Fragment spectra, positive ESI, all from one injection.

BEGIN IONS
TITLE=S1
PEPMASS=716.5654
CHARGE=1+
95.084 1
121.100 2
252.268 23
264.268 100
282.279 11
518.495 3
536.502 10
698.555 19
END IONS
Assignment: C40H77NO9, seen as [M+H]+: HexCer 34:1;O3. Compound class: hexosylceramide. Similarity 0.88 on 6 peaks. Observed at 18.9 min.
Assigned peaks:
- m/z 536.502 C34H66NO3+
- m/z 282.279 C18H36NO+
- m/z 264.268 C18H34N+
- m/z 252.268 C17H34N+

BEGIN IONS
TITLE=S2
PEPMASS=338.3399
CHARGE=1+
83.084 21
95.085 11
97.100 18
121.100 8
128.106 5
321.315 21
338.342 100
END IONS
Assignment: Likely formula C22H43NO ([M+H]+, ion C22H44NO+). Observed at 18.1 min.
Assigned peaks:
- m/z 338.342 precursor
- m/z 321.315 C22H41O+ loss of NH3
- m/z 128.106 C7H14NO+
- m/z 121.100 C9H13+
- m/z 97.100 C7H13+
- m/z 95.085 C7H11+
- m/z 83.084 C6H11+

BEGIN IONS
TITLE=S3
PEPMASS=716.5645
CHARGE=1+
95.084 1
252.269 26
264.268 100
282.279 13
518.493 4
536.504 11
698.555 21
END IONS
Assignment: [M+H]+ of HexCer 34:1;O3, C40H77NO9; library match, given at the level the spectrum supports. Only the total of carbons and double bonds is known. Compound class: hexosylceramide. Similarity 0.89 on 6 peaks. Observed at 18.8 min.
Assigned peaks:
- m/z 536.504 C34H66NO3+
- m/z 518.493 C34H64NO2+
- m/z 282.279 C18H36NO+
- m/z 264.268 C18H34N+
- m/z 252.269 C17H34N+

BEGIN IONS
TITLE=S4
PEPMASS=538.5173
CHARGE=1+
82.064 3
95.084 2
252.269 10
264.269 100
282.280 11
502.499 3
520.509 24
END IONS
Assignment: Head-group and chain ions give ceramide: Cer 18:1;O2/16:0, C34H67NO3, [M+H]+. Observed at 21.3 min.
Assigned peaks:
- m/z 520.509 C34H66NO2+ loss of H2O
- m/z 282.280 C18H36NO+
- m/z 264.269 C18H34N+
- m/z 252.269 C17H34N+

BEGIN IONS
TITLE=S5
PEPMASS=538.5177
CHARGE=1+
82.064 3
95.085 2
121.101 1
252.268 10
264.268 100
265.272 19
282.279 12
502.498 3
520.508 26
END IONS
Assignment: Fragments are those of a ceramide. Mass fits Cer 18:1;O2/16:0, C34H67NO3, as [M+H]+. Double-bond positions are not determined. Observed at 21.3 min.
Assigned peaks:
- m/z 520.508 C34H66NO2+ loss of H2O
- m/z 282.279 C18H36NO+
- m/z 264.268 C18H34N+
- m/z 252.268 C17H34N+

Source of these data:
Source: Burkholderia cenocepacia
MS platform: impact II
Study design: Three clinical Burkholderia cenocepacia strains were grown in synthetic cystic fibrosis sputum medium (SCFM2) and LB, with or without trimethoprim, and harvested at 24 and 48 h. The study compares secondary metabolite production across medium, antibiotic and strain.
Dose: 30 uM
Medium: SCFM2
Extract: C18 solid-phase extraction
Time: 48 h
Strain: C5424
Data set: Burkholderia trimethoprim SCFM2vsLB
